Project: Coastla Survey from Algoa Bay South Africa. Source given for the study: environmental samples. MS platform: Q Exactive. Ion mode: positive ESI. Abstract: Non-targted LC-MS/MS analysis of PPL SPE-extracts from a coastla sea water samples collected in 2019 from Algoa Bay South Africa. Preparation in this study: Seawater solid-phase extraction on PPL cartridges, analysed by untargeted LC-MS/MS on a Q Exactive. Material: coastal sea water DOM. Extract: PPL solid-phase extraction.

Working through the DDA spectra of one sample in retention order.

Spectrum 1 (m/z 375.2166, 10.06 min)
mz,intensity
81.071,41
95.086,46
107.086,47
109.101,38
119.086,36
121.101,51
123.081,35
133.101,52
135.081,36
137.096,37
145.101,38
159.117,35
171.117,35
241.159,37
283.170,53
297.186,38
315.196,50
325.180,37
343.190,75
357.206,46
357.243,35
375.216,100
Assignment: Composition C22H31O5+; not identified further.
Peak assignments: 81.071: C6H9+ | 95.086: C7H11+ | 107.086: C8H11+ | 109.101: C8H13+ | 119.086: C9H11+ | 137.096: C9H13O+ | 171.117: C13H15+ | 241.159: C17H21O+ | 283.170: C19H23O2+ (loss of C3H8O3) | 297.186: C20H25O2+ (loss of C2H6O3) | 315.196: C20H27O3+ (loss of C2H4O2) | 325.180: C21H25O3+ (loss of CH6O2) | 343.190: C21H27O4+ (loss of CH4O) | 357.206: C22H29O4+ (loss of H2O) | 375.216: precursor

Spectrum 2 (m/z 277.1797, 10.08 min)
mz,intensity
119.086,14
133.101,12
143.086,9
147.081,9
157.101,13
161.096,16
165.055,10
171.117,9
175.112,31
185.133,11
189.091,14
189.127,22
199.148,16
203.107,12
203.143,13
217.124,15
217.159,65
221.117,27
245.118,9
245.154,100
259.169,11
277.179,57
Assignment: Composition C17H25O3+; not identified further.
Peak assignments: 119.086: C9H11+ | 143.086: C11H11+ | 147.081: C10H11O+ | 157.101: C12H13+ | 165.055: C9H9O3+ | 171.117: C13H15+ | 175.112: C12H15O+ | 185.133: C14H17+ (loss of C3H8O3) | 189.091: C12H13O2+ (loss of C5H12O) | 189.127: C13H17O+ (loss of C4H8O2) | 199.148: C15H19+ (loss of C2H6O3) | 203.107: C13H15O2+ (loss of C4H10O) | 203.143: C14H19O+ (loss of C3H6O2) | 217.159: C15H21O+ (loss of C2H4O2) | 221.117: C13H17O3+ (loss of C4H8) | 245.154: C16H21O2+ (loss of CH4O) | 259.169: C17H23O2+ (loss of H2O) | 277.179: precursor

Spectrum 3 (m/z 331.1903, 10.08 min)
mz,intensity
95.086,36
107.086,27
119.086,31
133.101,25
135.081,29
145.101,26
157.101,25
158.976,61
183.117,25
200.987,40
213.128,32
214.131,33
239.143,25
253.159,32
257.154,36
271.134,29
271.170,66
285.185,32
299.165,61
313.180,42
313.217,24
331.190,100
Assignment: Composition C20H27O4+; not identified further.
Peak assignments: 95.086: C7H11+ | 107.086: C8H11+ | 119.086: C9H11+ | 157.101: C12H13+ | 183.117: C14H15+ | 213.128: C15H17O+ | 239.143: C17H19O+ (loss of C3H8O3) | 253.159: C18H21O+ (loss of C2H6O3) | 257.154: C17H21O2+ (loss of C3H6O2) | 271.134: C17H19O3+ (loss of C3H8O) | 271.170: C18H23O2+ (loss of C2H4O2) | 285.185: C19H25O2+ (loss of CH2O2) | 299.165: C19H23O3+ (loss of CH4O) | 313.180: C20H25O3+ (loss of H2O) | 331.190: precursor

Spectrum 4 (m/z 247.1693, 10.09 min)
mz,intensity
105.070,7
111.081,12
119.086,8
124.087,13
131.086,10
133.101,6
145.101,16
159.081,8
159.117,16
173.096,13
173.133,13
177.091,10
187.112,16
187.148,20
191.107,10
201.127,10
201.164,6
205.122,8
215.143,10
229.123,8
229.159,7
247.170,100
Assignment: Composition C16H23O2+; not identified further.
Peak assignments: 105.070: C8H9+ | 111.081: C7H11O+ | 119.086: C9H11+ | 131.086: C10H11+ | 159.081: C11H11O+ (loss of C5H12O) | 173.133: C13H17+ (loss of C3H6O2) | 177.091: C11H13O2+ (loss of C5H10) | 187.112: C13H15O+ (loss of C3H8O) | 187.148: C14H19+ (loss of C2H4O2) | 191.107: C12H15O2+ (loss of C4H8) | 201.127: C14H17O+ (loss of C2H6O) | 201.164: C15H21+ (loss of CH2O2) | 205.122: C13H17O2+ (loss of C3H6) | 215.143: C15H19O+ (loss of CH4O) | 229.159: C16H21O+ (loss of H2O) | 247.170: precursor

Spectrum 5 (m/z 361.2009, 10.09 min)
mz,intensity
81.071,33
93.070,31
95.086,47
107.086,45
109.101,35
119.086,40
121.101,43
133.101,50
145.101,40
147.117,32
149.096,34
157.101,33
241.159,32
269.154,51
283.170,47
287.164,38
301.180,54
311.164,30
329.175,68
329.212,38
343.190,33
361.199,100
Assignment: Composition C21H29O5+; not identified further.
Peak assignments: 81.071: C6H9+ | 93.070: C7H9+ | 95.086: C7H11+ | 107.086: C8H11+ | 109.101: C8H13+ | 119.086: C9H11+ | 147.117: C11H15+ | 149.096: C10H13O+ | 157.101: C12H13+ | 241.159: C17H21O+ | 269.154: C18H21O2+ (loss of C3H8O3) | 283.170: C19H23O2+ (loss of C2H6O3) | 287.164: C18H23O3+ (loss of C3H6O2) | 301.180: C19H25O3+ (loss of C2H4O2) | 311.164: C20H23O3+ (loss of CH6O2) | 329.175: C20H25O4+ (loss of CH4O) | 343.190: C21H27O4+ (loss of H2O) | 361.199: precursor

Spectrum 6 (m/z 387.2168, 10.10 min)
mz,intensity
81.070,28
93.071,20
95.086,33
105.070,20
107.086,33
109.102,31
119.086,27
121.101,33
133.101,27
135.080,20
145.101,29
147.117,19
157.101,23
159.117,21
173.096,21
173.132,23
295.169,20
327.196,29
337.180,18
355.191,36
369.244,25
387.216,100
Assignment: Composition C23H31O5+; not identified further.
Peak assignments: 81.070: C6H9+ | 93.071: C7H9+ | 95.086: C7H11+ | 105.070: C8H9+ | 107.086: C8H11+ | 109.102: C8H13+ | 119.086: C9H11+ | 147.117: C11H15+ | 157.101: C12H13+ | 173.132: C13H17+ | 295.169: C20H23O2+ (loss of C3H8O3) | 327.196: C21H27O3+ (loss of C2H4O2) | 337.180: C22H25O3+ (loss of CH6O2) | 355.191: C22H27O4+ (loss of CH4O) | 387.216: precursor

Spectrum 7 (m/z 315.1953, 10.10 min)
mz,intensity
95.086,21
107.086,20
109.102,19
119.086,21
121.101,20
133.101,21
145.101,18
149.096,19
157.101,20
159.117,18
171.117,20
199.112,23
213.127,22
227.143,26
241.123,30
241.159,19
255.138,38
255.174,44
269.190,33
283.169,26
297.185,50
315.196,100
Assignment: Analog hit: 7-hydroxy-10-(hydroxymethyl)-4,8,11,15-tetramethylbicyclo[11.2.0]pentadeca-4,8,14-trien-6-one | CC1=CC(=O)C(O)C(C)=CC(CO)C(C)CC2C=C(C)C2CC1 | [M+H-2H2O]+ | delta +31.9898 | +O2. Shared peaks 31, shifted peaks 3. That gives C20H27O3+. Treat the relationship as a lead only. Possibly an in-source product of 1.
Peak assignments: 95.086: C7H11+ | 107.086: C8H11+ | 109.102: C8H13+ | 119.086: C9H11+ | 157.101: C12H13+ | 171.117: C13H15+ | 199.112: C14H15O+ | 213.127: C15H17O+ | 227.143: C16H19O+ (loss of C4H8O2) | 241.123: C16H17O2+ (loss of C4H10O) | 241.159: C17H21O+ (loss of C3H6O2) | 255.138: C17H19O2+ (loss of C3H8O) | 297.185: C20H25O2+ (loss of H2O) | 315.196: precursor

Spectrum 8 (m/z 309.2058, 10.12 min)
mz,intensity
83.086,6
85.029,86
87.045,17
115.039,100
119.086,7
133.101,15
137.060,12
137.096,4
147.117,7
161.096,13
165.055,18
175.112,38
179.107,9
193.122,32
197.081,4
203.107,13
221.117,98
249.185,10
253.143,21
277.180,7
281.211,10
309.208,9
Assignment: Ion C18H29O4+, likely [M+H]+ of C18H28O4; structure open.
Peak assignments: 83.086: C6H11+ | 85.029: C4H5O2+ | 87.045: C4H7O2+ | 115.039: C5H7O3+ | 119.086: C9H11+ | 137.060: C8H9O2+ | 147.117: C11H15+ | 165.055: C9H9O3+ | 175.112: C12H15O+ | 179.107: C11H15O2+ | 193.122: C12H17O2+ | 197.081: C10H13O4+ | 221.117: C13H17O3+ (loss of C5H12O) | 249.185: C16H25O2+ (loss of C2H4O2) | 253.143: C14H21O4+ (loss of C4H8) | 277.180: C17H25O3+ (loss of CH4O) | 281.211: C17H29O3+ (loss of CO) | 309.208: precursor

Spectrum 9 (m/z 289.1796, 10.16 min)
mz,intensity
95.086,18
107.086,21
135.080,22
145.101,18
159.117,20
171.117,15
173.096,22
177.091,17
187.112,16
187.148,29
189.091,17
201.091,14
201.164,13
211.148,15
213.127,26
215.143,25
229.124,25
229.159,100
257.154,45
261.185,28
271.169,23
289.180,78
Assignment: Composition C18H25O3+; not identified further.
Peak assignments: 95.086: C7H11+ | 107.086: C8H11+ | 171.117: C13H15+ | 177.091: C11H13O2+ | 187.112: C13H15O+ | 187.148: C14H19+ | 189.091: C12H13O2+ | 201.091: C13H13O2+ (loss of C5H12O) | 201.164: C15H21+ (loss of C3H4O3) | 211.148: C16H19+ (loss of C2H6O3) | 213.127: C15H17O+ (loss of C3H8O2) | 215.143: C15H19O+ (loss of C3H6O2) | 229.159: C16H21O+ (loss of C2H4O2) | 257.154: C17H21O2+ (loss of CH4O) | 261.185: C17H25O2+ (loss of CO) | 271.169: C18H23O2+ (loss of H2O) | 289.180: precursor

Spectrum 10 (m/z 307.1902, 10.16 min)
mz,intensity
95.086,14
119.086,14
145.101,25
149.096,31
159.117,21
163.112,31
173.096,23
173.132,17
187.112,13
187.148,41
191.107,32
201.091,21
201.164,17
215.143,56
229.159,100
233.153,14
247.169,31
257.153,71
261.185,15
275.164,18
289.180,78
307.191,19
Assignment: Composition C18H27O4+; not identified further.
Peak assignments: 95.086: C7H11+ | 119.086: C9H11+ | 149.096: C10H13O+ | 163.112: C11H15O+ | 173.132: C13H17+ | 187.112: C13H15O+ | 187.148: C14H19+ | 191.107: C12H15O2+ | 201.164: C15H21+ | 215.143: C15H19O+ (loss of C3H8O3) | 229.159: C16H21O+ (loss of C2H6O3) | 233.153: C15H21O2+ (loss of C3H6O2) | 247.169: C16H23O2+ (loss of C2H4O2) | 257.153: C17H21O2+ (loss of CH6O2) | 261.185: C17H25O2+ (loss of CH2O2) | 275.164: C17H23O3+ (loss of CH4O) | 289.180: C18H25O3+ (loss of H2O) | 307.191: precursor

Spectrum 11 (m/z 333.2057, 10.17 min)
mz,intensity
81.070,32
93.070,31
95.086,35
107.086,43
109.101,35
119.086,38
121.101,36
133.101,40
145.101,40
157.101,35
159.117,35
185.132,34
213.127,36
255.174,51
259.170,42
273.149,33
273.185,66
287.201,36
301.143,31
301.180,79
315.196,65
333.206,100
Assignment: Composition C20H29O4+; not identified further.
Peak assignments: 81.070: C6H9+ | 93.070: C7H9+ | 95.086: C7H11+ | 107.086: C8H11+ | 109.101: C8H13+ | 119.086: C9H11+ | 157.101: C12H13+ | 185.132: C14H17+ | 213.127: C15H17O+ | 255.174: C18H23O+ (loss of C2H6O3) | 259.170: C17H23O2+ (loss of C3H6O2) | 273.149: C17H21O3+ (loss of C3H8O) | 273.185: C18H25O2+ (loss of C2H4O2) | 287.201: C19H27O2+ (loss of CH2O2) | 301.180: C19H25O3+ (loss of CH4O) | 315.196: C20H27O3+ (loss of H2O) | 333.206: precursor

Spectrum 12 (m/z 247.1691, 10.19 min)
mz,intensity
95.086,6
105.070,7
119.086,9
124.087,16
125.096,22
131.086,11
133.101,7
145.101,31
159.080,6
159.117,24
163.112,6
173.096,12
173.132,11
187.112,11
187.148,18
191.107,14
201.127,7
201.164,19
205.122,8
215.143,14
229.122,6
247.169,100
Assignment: Composition C16H23O2+; not identified further.
Peak assignments: 95.086: C7H11+ | 105.070: C8H9+ | 119.086: C9H11+ | 125.096: C8H13O+ | 131.086: C10H11+ | 159.080: C11H11O+ (loss of C5H12O) | 163.112: C11H15O+ (loss of C5H8O) | 173.132: C13H17+ (loss of C3H6O2) | 187.112: C13H15O+ (loss of C3H8O) | 187.148: C14H19+ (loss of C2H4O2) | 191.107: C12H15O2+ (loss of C4H8) | 201.127: C14H17O+ (loss of C2H6O) | 201.164: C15H21+ (loss of CH2O2) | 205.122: C13H17O2+ (loss of C3H6) | 215.143: C15H19O+ (loss of CH4O) | 247.169: precursor

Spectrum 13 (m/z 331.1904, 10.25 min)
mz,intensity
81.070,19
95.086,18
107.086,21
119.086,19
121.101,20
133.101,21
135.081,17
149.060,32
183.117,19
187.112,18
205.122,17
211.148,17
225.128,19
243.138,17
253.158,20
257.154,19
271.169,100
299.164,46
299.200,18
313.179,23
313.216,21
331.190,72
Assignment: Composition C20H27O4+; not identified further.
Peak assignments: 81.070: C6H9+ | 95.086: C7H11+ | 107.086: C8H11+ | 119.086: C9H11+ | 149.060: C9H9O2+ | 183.117: C14H15+ | 187.112: C13H15O+ | 205.122: C13H17O2+ | 211.148: C16H19+ | 225.128: C16H17O+ | 243.138: C16H19O2+ (loss of C4H8O2) | 253.158: C18H21O+ (loss of C2H6O3) | 257.154: C17H21O2+ (loss of C3H6O2) | 271.169: C18H23O2+ (loss of C2H4O2) | 299.164: C19H23O3+ (loss of CH4O) | 313.179: C20H25O3+ (loss of H2O) | 331.190: precursor

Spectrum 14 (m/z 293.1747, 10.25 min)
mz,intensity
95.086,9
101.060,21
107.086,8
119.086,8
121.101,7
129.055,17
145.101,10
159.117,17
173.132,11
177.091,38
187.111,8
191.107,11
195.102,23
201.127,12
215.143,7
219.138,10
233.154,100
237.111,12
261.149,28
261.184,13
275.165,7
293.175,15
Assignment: Composition C17H25O4+; not identified further.
Peak assignments: 95.086: C7H11+ | 101.060: C5H9O2+ | 107.086: C8H11+ | 119.086: C9H11+ | 129.055: C6H9O3+ | 173.132: C13H17+ | 177.091: C11H13O2+ | 187.111: C13H15O+ | 191.107: C12H15O2+ | 195.102: C11H15O3+ (loss of C6H10O) | 201.127: C14H17O+ (loss of C3H8O3) | 215.143: C15H19O+ (loss of C2H6O3) | 219.138: C14H19O2+ (loss of C3H6O2) | 233.154: C15H21O2+ (loss of C2H4O2) | 237.111: C13H17O4+ (loss of C4H8) | 261.149: C16H21O3+ (loss of CH4O) | 275.165: C17H23O3+ (loss of H2O) | 293.175: precursor

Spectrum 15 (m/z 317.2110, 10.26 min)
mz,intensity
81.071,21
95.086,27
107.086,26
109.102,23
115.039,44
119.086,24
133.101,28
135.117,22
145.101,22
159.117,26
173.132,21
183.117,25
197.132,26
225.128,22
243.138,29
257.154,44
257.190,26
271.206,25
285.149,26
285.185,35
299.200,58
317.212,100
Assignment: Composition C20H29O3+; not identified further.
Peak assignments: 81.071: C6H9+ | 95.086: C7H11+ | 107.086: C8H11+ | 109.102: C8H13+ | 115.039: C5H7O3+ | 119.086: C9H11+ | 135.117: C10H15+ | 173.132: C13H17+ | 183.117: C14H15+ | 197.132: C15H17+ | 243.138: C16H19O2+ (loss of C4H10O) | 257.154: C17H21O2+ (loss of C3H8O) | 257.190: C18H25O+ (loss of C2H4O2) | 271.206: C19H27O+ (loss of CH2O2) | 285.185: C19H25O2+ (loss of CH4O) | 299.200: C20H27O2+ (loss of H2O) | 317.212: precursor

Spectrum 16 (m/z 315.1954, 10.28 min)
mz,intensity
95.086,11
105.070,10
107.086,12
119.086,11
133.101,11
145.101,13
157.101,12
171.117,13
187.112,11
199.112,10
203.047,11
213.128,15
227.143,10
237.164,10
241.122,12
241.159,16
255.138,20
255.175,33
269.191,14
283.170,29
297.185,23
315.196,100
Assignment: Composition C20H27O3+; not identified further.
Peak assignments: 95.086: C7H11+ | 105.070: C8H9+ | 107.086: C8H11+ | 119.086: C9H11+ | 157.101: C12H13+ | 171.117: C13H15+ | 187.112: C13H15O+ | 199.112: C14H15O+ | 213.128: C15H17O+ | 227.143: C16H19O+ (loss of C4H8O2) | 237.164: C18H21+ (loss of C2H6O3) | 241.122: C16H17O2+ (loss of C4H10O) | 241.159: C17H21O+ (loss of C3H6O2) | 255.138: C17H19O2+ (loss of C3H8O) | 255.175: C18H23O+ (loss of C2H4O2) | 269.191: C19H25O+ (loss of CH2O2) | 283.170: C19H23O2+ (loss of CH4O) | 297.185: C20H25O2+ (loss of H2O) | 315.196: precursor

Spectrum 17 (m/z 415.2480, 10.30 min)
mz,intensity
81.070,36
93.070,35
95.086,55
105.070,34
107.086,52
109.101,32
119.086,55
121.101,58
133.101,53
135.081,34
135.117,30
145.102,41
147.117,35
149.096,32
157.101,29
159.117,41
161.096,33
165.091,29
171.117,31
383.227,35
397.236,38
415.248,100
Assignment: Composition C25H35O5+; not identified further.
Peak assignments: 81.070: C6H9+ | 93.070: C7H9+ | 95.086: C7H11+ | 105.070: C8H9+ | 107.086: C8H11+ | 109.101: C8H13+ | 119.086: C9H11+ | 135.117: C10H15+ | 147.117: C11H15+ | 149.096: C10H13O+ | 157.101: C12H13+ | 165.091: C10H13O2+ | 171.117: C13H15+ | 415.248: precursor

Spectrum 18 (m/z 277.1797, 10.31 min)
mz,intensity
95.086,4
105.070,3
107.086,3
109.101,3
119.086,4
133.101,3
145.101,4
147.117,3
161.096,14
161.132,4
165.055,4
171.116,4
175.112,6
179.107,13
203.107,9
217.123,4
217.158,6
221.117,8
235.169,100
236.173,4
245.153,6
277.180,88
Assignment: Composition C17H25O3+; not identified further.
Peak assignments: 119.086: C9H11+ | 165.055: C9H9O3+ | 175.112: C12H15O+ | 179.107: C11H15O2+ (loss of C6H10O) | 203.107: C13H15O2+ (loss of C4H10O) | 217.123: C14H17O2+ (loss of C3H8O) | 217.158: C15H21O+ (loss of C2H4O2) | 221.117: C13H17O3+ (loss of C4H8) | 235.169: C15H23O2+ (loss of C2H2O) | 245.153: C16H21O2+ (loss of CH4O) | 277.180: precursor

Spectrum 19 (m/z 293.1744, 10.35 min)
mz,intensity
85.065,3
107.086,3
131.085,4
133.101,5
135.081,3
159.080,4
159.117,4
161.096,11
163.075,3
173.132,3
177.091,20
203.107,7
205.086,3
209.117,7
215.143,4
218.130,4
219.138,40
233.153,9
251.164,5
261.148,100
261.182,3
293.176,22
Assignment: Composition C17H25O4+; not identified further.
Peak assignments: 177.091: C11H13O2+ | 203.107: C13H15O2+ (loss of C4H10O2) | 209.117: C12H17O3+ (loss of C5H8O) | 215.143: C15H19O+ (loss of C2H6O3) | 219.138: C14H19O2+ (loss of C3H6O2) | 233.153: C15H21O2+ (loss of C2H4O2) | 251.164: C15H23O3+ (loss of C2H2O) | 261.148: C16H21O3+ (loss of CH4O) | 293.176: precursor

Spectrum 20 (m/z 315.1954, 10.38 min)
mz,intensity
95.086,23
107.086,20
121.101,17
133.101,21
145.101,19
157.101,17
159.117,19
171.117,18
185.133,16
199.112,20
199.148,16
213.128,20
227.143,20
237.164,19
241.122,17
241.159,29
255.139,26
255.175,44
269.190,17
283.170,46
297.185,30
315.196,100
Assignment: Level 3: related to the [M+H-2H2O]+ ion of 7-hydroxy-10-(hydroxymethyl)-4,8,11,15-tetramethylbicyclo[11.2.0]pentadeca-4,8,14-trien-6-one, CC1=CC(=O)C(O)C(C)=CC(CO)C(C)CC2C=C(C)C2CC1, with +O2 (+31.9898 Da). (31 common, 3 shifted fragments) That gives C20H27O3+. The formula is firmer than the structure.
Peak assignments: 95.086: C7H11+ | 107.086: C8H11+ | 157.101: C12H13+ | 171.117: C13H15+ | 185.133: C14H17+ | 199.112: C14H15O+ | 199.148: C15H19+ | 213.128: C15H17O+ | 227.143: C16H19O+ (loss of C4H8O2) | 237.164: C18H21+ (loss of C2H6O3) | 241.122: C16H17O2+ (loss of C4H10O) | 241.159: C17H21O+ (loss of C3H6O2) | 255.139: C17H19O2+ (loss of C3H8O) | 297.185: C20H25O2+ (loss of H2O) | 315.196: precursor
